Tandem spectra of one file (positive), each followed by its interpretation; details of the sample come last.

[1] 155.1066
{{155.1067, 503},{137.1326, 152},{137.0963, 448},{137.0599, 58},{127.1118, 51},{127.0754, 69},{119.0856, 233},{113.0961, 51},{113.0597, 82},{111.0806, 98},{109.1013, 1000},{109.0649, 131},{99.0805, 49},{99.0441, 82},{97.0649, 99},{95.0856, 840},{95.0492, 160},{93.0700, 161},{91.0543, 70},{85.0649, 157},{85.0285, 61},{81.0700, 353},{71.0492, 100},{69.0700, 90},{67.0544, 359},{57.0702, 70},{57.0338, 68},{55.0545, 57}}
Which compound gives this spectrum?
Ion C9H15O2+, likely [M+H]+ of C9H14O2; structure open. Confidence 0.82. Retention 15.3 min.
Annotated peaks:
  155.1067 C9H15O2+ precursor
  137.0963 C9H13O+ loss of H2O
  127.1118 C8H15O+ loss of CO
  127.0754 C7H11O2+ loss of C2H4
  119.0856 C9H11+ loss of 2 H2O
  113.0961 C7H13O+ loss of C2H2O
  113.0597 C6H9O2+ loss of C3H6
  111.0806 C7H11O+ loss of C2H4O
  109.1013 C8H13+ loss of CH2O2
  109.0649 C7H9O+ loss of C2H6O
  99.0805 C6H11O+ loss of C3H4O
  99.0441 C5H7O2+ loss of C4H8
  97.0649 C6H9O+ loss of C3H6O
  95.0856 C7H11+ loss of C2H4O2
  95.0492 C6H7O+ loss of C3H8O
  93.0700 C7H9+ loss of C2H6O2
  91.0543 C7H7+ loss of C2H8O2
  85.0649 C5H9O+ loss of C4H6O
  85.0285 C4H5O2+ loss of C5H10
  81.0700 C6H9+ loss of C3H6O2
  71.0492 C4H7O+ loss of C5H8O
  69.0700 C5H9+ loss of C4H6O2
  67.0544 C5H7+ loss of C4H8O2
  57.0702 C4H9+ loss of C5H6O2
  57.0338 C3H5O+ loss of C6H10O
  55.0545 C4H7+ loss of C5H8O2
Possible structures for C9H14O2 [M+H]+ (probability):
  5-pent-1-enyloxolan-2-one, CCCC=CC1CCC(=O)O1: 0.18
  not listed: 0.82

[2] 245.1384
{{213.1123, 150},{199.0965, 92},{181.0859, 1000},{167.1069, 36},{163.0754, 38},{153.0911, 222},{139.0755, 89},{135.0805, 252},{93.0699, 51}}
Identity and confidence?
Ion C12H21O5+, likely [M+H]+ of C12H20O5; structure open. Confidence 0.98. Retention 15.3 min.
Annotated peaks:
  213.1123 C11H17O4+ loss of CH4O
  199.0965 C10H15O4+ loss of C2H6O
  181.0859 C10H13O3+ loss of C2H8O2
  153.0911 C9H13O2+ loss of C3H8O3
  139.0755 C8H11O2+ loss of C4H10O3
  135.0805 C9H11O+ loss of C3H10O4
  93.0699 C7H9+ loss of C5H12O5

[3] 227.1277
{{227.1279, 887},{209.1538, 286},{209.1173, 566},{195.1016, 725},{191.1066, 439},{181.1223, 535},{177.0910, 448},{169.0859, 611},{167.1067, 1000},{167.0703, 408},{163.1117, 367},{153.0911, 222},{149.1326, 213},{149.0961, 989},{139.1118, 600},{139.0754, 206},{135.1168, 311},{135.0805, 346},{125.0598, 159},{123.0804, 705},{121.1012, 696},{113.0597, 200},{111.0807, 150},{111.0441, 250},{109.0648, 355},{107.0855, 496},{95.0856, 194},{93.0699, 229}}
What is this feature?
Ion C12H19O4+, likely [M+H]+ of C12H18O4; structure open. Confidence 0.77. Retention 15.3 min.
Annotated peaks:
  227.1279 C12H19O4+ precursor
  209.1173 C12H17O3+ loss of H2O
  195.1016 C11H15O3+ loss of CH4O
  191.1066 C12H15O2+ loss of 2 H2O
  181.1223 C11H17O2+ loss of CH2O2
  177.0910 C11H13O2+ loss of CH6O2
  169.0859 C9H13O3+ loss of C3H6O
  167.1067 C10H15O2+ loss of C2H4O2
  167.0703 C9H11O3+ loss of C3H8O
  163.1117 C11H15O+ loss of CH2O2 + H2O
  153.0911 C9H13O2+ loss of C3H6O2
  149.1326 C11H17+ loss of CH2O4
  149.0961 C10H13O+ loss of C2H6O3
  139.1118 C9H15O+ loss of C3H4O3
  139.0754 C8H11O2+ loss of C4H8O2
  135.1168 C10H15+ loss of C2H4O4
  135.0805 C9H11O+ loss of C3H8O3
  125.0598 C7H9O2+ loss of C5H10O2
  123.0804 C8H11O+ loss of C4H8O3
  121.1012 C9H13+ loss of C3H6O4
  113.0597 C6H9O2+ loss of C6H10O2
  111.0807 C7H11O+ loss of C5H8O3
  111.0441 C6H7O2+ loss of C6H12O2
  109.0648 C7H9O+ loss of C5H10O3
  107.0855 C8H11+ loss of C4H8O4
  95.0856 C7H11+ loss of C5H8O4
  93.0699 C7H9+ loss of C5H10O4

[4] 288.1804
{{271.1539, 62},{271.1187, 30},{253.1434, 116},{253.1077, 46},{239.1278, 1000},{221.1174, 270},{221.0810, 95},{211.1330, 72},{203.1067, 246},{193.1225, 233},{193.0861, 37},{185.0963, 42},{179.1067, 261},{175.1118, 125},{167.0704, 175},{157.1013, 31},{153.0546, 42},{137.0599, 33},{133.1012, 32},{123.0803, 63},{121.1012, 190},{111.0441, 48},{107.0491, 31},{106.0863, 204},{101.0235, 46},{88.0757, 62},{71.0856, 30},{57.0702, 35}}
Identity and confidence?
Composition C14H26NO5+; not identified further. Confidence 1.00. Retention 15.3 min.
Annotated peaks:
  271.1539 C14H23O5+ loss of NH3
  253.1434 C14H21O4+ loss of H2O + NH3
  239.1278 C13H19O4+ loss of CH7NO
  221.1174 C13H17O3+ loss of CH9NO2
  211.1330 C12H19O3+ loss of C2H7NO2
  203.1067 C13H15O2+ loss of CH11NO3
  193.1225 C12H17O2+ loss of C2H9NO3
  185.0963 C13H13O+ loss of CH13NO4
  179.1067 C11H15O2+ loss of C3H11NO3
  175.1118 C12H15O+ loss of C2H11NO4
  153.0546 C8H9O3+ loss of C6H17NO2
  123.0803 C8H11O+ loss of C6H15NO4
  121.1012 C9H13+ loss of C5H13NO5
  111.0441 C6H7O2+ loss of C8H19NO3
  101.0235 C4H5O3+ loss of C10H21NO2

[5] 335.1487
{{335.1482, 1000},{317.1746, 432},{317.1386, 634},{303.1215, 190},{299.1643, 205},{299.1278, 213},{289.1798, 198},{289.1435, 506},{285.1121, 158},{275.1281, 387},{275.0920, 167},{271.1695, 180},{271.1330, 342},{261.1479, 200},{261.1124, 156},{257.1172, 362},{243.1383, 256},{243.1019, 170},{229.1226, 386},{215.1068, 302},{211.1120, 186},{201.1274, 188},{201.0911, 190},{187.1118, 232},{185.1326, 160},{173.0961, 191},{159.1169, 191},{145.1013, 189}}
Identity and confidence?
Composition C18H23O6+; not identified further. Confidence 0.99. Retention 15.3 min.
Annotated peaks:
  335.1482 C18H23O6+ precursor
  317.1386 C18H21O5+ loss of H2O
  299.1278 C18H19O4+ loss of 2 H2O
  289.1435 C17H21O4+ loss of CH2O2
  285.1121 C17H17O4+ loss of CH6O2
  275.1281 C16H19O4+ loss of C2H4O2
  275.0920 C15H15O5+ loss of C3H8O
  271.1330 C17H19O3+ loss of CH2O2 + H2O
  261.1479 C16H21O3+ loss of C2H2O3
  261.1124 C15H17O4+ loss of C3H6O2
  257.1172 C16H17O3+ loss of C2H6O3
  243.1383 C16H19O2+ loss of C2H4O4
  243.1019 C15H15O3+ loss of C3H8O3
  229.1226 C15H17O2+ loss of C3H6O4
  215.1068 C14H15O2+ loss of C4H8O4
  211.1120 C15H15O+ loss of C3H8O5
  201.1274 C14H17O+ loss of C4H6O5
  201.0911 C13H13O2+ loss of C5H10O4
  187.1118 C13H15O+ loss of C5H8O5
  185.1326 C14H17+ loss of C4H6O6
  173.0961 C12H13O+ loss of C6H10O5
  159.1169 C12H15+ loss of C6H8O6
  145.1013 C11H13+ loss of C7H10O6

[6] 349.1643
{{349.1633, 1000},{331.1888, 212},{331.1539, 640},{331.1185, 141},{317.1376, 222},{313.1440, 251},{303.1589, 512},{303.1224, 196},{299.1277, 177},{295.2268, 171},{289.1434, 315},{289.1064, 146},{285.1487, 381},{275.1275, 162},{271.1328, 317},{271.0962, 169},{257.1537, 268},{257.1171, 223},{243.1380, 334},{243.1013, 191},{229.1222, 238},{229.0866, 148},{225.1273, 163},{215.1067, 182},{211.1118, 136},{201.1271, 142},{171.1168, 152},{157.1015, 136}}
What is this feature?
Ion C19H25O6+, likely [M+H]+ of C19H24O6; structure open. Confidence 0.71. Retention 15.3 min.
Annotated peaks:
  349.1633 C19H25O6+ precursor
  331.1539 C19H23O5+ loss of H2O
  317.1376 C18H21O5+ loss of CH4O
  313.1440 C19H21O4+ loss of 2 H2O
  303.1589 C18H23O4+ loss of CH2O2
  303.1224 C17H19O5+ loss of C2H6O
  299.1277 C18H19O4+ loss of CH6O2
  289.1434 C17H21O4+ loss of C2H4O2
  289.1064 C16H17O5+ loss of C3H8O
  285.1487 C18H21O3+ loss of CH2O2 + H2O
  275.1275 C16H19O4+ loss of C3H6O2
  271.1328 C17H19O3+ loss of C2H6O3
  271.0962 C16H15O4+ loss of C3H10O2
  257.1537 C17H21O2+ loss of C2H4O4
  257.1171 C16H17O3+ loss of C3H8O3
  243.1380 C16H19O2+ loss of C3H6O4
  243.1013 C15H15O3+ loss of C4H10O3
  229.1222 C15H17O2+ loss of C4H8O4
  229.0866 C14H13O3+ loss of C5H12O3
  225.1273 C16H17O+ loss of C3H8O5
  215.1067 C14H15O2+ loss of C5H10O4
  211.1118 C15H15O+ loss of C4H10O5
  201.1271 C14H17O+ loss of C5H8O5
  171.1168 C13H15+ loss of C6H10O6
  157.1015 C12H13+ loss of C7H12O6

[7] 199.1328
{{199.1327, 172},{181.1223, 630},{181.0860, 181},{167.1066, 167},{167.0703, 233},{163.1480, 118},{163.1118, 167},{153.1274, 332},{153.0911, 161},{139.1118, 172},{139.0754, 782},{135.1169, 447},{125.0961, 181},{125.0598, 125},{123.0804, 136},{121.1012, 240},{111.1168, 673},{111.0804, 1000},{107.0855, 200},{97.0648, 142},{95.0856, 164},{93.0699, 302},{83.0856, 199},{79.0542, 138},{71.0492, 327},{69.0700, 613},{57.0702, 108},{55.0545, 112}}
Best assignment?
Composition C11H19O3+; not identified further. Confidence 1.00. Retention 15.4 min.
Annotated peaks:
  199.1327 C11H19O3+ precursor
  181.1223 C11H17O2+ loss of H2O
  167.1066 C10H15O2+ loss of CH4O
  163.1118 C11H15O+ loss of 2 H2O
  153.1274 C10H17O+ loss of CH2O2
  153.0911 C9H13O2+ loss of C2H6O
  139.1118 C9H15O+ loss of C2H4O2
  139.0754 C8H11O2+ loss of C3H8O
  135.1169 C10H15+ loss of CH2O2 + H2O
  125.0961 C8H13O+ loss of C3H6O2
  125.0598 C7H9O2+ loss of C4H10O
  123.0804 C8H11O+ loss of C3H8O2
  121.1012 C9H13+ loss of C2H6O3
  111.1168 C8H15+ loss of C3H4O3
  111.0804 C7H11O+ loss of C4H8O2
  107.0855 C8H11+ loss of C3H8O3
  97.0648 C6H9O+ loss of C5H10O2
  95.0856 C7H11+ loss of C4H8O3
  93.0699 C7H9+ loss of C4H10O3
  83.0856 C6H11+ loss of C5H8O3
  79.0542 C6H7+ loss of C5H12O3
  71.0492 C4H7O+ loss of C7H12O2
  69.0700 C5H9+ loss of C6H10O3
  57.0702 C4H9+ loss of C7H10O3
  55.0545 C4H7+ loss of C7H12O3

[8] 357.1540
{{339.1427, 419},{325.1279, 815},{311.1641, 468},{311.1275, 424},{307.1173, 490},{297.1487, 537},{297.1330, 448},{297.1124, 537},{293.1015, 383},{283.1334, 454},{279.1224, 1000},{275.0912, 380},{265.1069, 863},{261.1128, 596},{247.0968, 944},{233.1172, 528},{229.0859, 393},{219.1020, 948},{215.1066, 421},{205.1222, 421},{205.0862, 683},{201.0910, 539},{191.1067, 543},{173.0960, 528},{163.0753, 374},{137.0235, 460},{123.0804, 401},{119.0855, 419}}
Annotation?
Ion C17H25O8+, likely [M+H]+ of C17H24O8; structure open. Confidence 0.93. Retention 15.4 min.
Annotated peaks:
  325.1279 C16H21O7+ loss of CH4O
  307.1173 C16H19O6+ loss of CH6O2
  297.1330 C15H21O6+ loss of C2H4O2
  293.1015 C15H17O6+ loss of C2H8O2
  279.1224 C15H19O5+ loss of C2H6O3
  275.0912 C15H15O5+ loss of C2H10O3
  265.1069 C14H17O5+ loss of C3H8O3
  261.1128 C15H17O4+ loss of C2H8O4
  247.0968 C14H15O4+ loss of C3H10O4
  233.1172 C14H17O3+ loss of C3H8O5
  229.0859 C14H13O3+ loss of C3H12O5
  219.1020 C13H15O3+ loss of C4H10O5
  215.1066 C14H15O2+ loss of C3H10O6
  205.1222 C13H17O2+ loss of C4H8O6
  205.0862 C12H13O3+ loss of C5H12O5
  191.1067 C12H15O2+ loss of C5H10O6
  173.0960 C12H13O+ loss of C5H12O7
  163.0753 C10H11O2+ loss of C7H14O6
  137.0235 C7H5O3+
  123.0804 C8H11O+
  119.0855 C9H11+

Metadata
Source given for the study: environmental samples
Extract: PPL solid-phase extraction
Method: laboratory 24
Material: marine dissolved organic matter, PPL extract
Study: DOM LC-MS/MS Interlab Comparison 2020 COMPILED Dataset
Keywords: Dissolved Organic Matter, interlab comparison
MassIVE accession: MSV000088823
